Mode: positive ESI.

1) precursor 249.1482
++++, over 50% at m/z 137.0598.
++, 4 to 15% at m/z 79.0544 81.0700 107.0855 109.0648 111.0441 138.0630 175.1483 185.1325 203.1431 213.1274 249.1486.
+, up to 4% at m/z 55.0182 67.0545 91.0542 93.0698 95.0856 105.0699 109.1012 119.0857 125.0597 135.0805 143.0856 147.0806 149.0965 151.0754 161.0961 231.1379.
Composition C15H21O3+; not identified further. (p = 1.00). It comes off at 182 s.

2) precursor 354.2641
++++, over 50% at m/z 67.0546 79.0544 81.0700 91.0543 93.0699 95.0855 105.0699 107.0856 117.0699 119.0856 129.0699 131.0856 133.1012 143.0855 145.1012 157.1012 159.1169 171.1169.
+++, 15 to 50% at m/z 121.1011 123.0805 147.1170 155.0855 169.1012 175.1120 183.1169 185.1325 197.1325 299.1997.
Ion C20H36NO4+, likely [M+NH4]+ of C20H32O4; structure open. (p = 0.98). It comes off at 179 s.

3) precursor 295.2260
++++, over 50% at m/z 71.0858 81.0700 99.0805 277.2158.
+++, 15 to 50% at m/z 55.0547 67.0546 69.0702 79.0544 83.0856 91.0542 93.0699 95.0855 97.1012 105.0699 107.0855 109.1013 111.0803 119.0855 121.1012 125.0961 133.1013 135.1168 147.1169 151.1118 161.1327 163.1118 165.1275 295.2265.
Composition C18H31O3+; not identified further. (p = 1.00). It comes off at 185 s.

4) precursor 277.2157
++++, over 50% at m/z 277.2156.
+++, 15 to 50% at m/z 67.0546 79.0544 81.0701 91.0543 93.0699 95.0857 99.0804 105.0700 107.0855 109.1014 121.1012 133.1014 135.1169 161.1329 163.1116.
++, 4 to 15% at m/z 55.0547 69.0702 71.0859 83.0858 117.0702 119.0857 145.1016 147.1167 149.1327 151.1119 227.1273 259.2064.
Composition C18H29O2+; not identified further. (p = 1.00). It comes off at 184 s.

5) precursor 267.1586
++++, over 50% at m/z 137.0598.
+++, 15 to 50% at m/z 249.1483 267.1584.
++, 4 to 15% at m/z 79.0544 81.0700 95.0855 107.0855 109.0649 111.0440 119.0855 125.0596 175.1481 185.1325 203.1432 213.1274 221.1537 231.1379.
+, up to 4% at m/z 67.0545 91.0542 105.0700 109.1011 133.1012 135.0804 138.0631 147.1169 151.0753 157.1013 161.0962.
Composition C15H23O4+; not identified further. (p = 1.00). It comes off at 181 s.

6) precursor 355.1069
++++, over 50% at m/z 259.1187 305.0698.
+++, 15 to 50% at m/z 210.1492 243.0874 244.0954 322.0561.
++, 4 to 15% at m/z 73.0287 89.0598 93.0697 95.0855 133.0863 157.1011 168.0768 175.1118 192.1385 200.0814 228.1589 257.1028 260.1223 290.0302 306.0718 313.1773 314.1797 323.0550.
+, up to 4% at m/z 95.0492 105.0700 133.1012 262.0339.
Ion C14H19N4O5S+, likely [M+H]+ of C14H18N4O5S; structure open. (p = 0.91). It comes off at 176 s.

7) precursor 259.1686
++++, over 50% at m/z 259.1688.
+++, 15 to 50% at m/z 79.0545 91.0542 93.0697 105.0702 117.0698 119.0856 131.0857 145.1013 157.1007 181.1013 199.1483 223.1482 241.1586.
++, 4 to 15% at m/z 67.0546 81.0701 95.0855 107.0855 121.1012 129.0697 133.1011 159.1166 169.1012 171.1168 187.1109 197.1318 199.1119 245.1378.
Composition C17H23O2+; not identified further. (p = 1.00). It comes off at 180 s.

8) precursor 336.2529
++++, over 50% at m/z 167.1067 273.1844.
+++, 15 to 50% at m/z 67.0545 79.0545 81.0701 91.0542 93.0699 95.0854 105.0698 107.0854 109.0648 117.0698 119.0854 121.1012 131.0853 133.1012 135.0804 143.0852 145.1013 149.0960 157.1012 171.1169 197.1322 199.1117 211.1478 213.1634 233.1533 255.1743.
Ion C20H34NO3+, likely [M+NH4]+ of C20H30O3; structure open. (p = 0.88). It comes off at 178 s.

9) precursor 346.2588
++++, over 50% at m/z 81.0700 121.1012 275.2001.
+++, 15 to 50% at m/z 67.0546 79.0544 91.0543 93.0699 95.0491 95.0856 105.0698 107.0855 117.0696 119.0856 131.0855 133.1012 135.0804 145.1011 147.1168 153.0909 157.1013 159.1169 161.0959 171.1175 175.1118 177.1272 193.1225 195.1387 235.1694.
Ion C18H36NO5+, likely [M+NH4]+ of C18H32O5; structure open. Class: Fatty Acyls. (p = 0.95). It comes off at 179 s.

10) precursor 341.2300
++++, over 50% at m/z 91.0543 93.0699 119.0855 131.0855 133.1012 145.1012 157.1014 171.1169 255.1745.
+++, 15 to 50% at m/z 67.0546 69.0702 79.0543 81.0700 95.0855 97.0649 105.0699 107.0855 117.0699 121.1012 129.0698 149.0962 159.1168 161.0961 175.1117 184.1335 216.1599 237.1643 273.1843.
Composition C19H33O5+; not identified further. (p = 0.99). It comes off at 186 s.

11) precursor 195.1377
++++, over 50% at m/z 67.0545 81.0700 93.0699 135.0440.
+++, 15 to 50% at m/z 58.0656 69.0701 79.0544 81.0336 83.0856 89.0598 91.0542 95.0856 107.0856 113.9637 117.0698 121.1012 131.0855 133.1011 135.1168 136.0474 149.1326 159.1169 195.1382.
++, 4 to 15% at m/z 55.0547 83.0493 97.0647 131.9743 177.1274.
Composition C12H19O2+; not identified further. (p = 1.00). It comes off at 185 s.

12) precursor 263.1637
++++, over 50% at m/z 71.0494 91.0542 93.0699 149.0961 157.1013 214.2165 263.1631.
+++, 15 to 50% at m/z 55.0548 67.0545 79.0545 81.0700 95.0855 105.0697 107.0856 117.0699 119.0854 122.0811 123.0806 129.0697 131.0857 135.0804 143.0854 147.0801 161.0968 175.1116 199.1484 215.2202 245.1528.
Composition C16H23O3+; not identified further. (p = 1.00). It comes off at 183 s.

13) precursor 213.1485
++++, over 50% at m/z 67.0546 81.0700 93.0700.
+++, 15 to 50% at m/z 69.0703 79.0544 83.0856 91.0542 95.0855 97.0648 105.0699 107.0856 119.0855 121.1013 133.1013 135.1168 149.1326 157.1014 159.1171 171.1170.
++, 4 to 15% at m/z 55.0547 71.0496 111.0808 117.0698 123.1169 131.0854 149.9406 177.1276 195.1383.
Composition C12H21O3+; not identified further. (p = 1.00). It comes off at 184 s.

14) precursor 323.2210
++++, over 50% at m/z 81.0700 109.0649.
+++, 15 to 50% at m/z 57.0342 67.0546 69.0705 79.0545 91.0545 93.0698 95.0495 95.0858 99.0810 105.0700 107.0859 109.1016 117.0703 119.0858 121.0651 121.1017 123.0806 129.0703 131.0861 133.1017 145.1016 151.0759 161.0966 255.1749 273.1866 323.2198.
Composition C19H31O4+; not identified further. (p = 1.00). It comes off at 181 s.

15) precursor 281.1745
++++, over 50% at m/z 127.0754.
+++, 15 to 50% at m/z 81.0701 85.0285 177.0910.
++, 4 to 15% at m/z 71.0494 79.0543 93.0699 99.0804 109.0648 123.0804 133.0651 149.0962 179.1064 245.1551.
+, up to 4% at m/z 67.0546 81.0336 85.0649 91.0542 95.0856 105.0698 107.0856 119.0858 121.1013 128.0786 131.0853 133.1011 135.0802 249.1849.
Composition C16H25O4+; not identified further. (p = 1.00). It comes off at 188 s.

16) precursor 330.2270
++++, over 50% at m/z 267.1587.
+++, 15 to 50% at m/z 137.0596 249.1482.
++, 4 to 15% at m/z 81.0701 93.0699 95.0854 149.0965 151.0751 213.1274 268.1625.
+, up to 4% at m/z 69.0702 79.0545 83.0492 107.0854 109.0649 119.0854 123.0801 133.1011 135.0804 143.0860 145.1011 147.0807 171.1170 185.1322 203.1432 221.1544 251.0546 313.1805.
Ion C17H32NO5+, likely [M+NH4]+ of C17H28O5; structure open. (p = 0.92). It comes off at 181 s.

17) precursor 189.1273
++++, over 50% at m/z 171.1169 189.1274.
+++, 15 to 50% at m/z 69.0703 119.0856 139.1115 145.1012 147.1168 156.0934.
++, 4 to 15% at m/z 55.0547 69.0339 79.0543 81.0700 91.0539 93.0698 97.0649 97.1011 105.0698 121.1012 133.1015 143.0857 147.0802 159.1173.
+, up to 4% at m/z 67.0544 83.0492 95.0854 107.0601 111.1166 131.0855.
Composition C13H17O+; not identified further. (p = 1.00). It comes off at 180 s.

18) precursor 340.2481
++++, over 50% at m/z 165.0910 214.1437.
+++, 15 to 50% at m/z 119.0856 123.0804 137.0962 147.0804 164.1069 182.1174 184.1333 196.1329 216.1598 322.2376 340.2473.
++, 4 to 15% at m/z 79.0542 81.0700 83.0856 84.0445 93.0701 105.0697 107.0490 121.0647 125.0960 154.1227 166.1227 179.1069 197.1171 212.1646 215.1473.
Ion C19H34NO4+, likely [M+H]+ of C19H33NO4; structure open. (p = 0.72). It comes off at 181 s.

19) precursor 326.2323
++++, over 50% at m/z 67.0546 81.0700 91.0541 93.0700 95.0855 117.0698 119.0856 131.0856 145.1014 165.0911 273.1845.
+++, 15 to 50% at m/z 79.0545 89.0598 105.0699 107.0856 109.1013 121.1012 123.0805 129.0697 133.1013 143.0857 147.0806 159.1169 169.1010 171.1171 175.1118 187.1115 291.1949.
Composition C18H32NO4+; not identified further. (p = 1.00). It comes off at 190 s.

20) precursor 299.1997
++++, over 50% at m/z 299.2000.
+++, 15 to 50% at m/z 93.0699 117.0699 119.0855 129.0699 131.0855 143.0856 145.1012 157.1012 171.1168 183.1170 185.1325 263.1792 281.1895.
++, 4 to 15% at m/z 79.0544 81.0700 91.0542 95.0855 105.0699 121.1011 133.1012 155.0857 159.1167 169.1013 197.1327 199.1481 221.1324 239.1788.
Composition C20H27O2+; not identified further. (p = 1.00). It comes off at 178 s.

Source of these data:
Source given for the study: environmental samples
Instrument: Q Exactive
Preparation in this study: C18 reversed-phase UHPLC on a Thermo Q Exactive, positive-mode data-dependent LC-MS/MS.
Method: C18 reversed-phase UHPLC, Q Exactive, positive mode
Project: EMP 500 Metabolomics
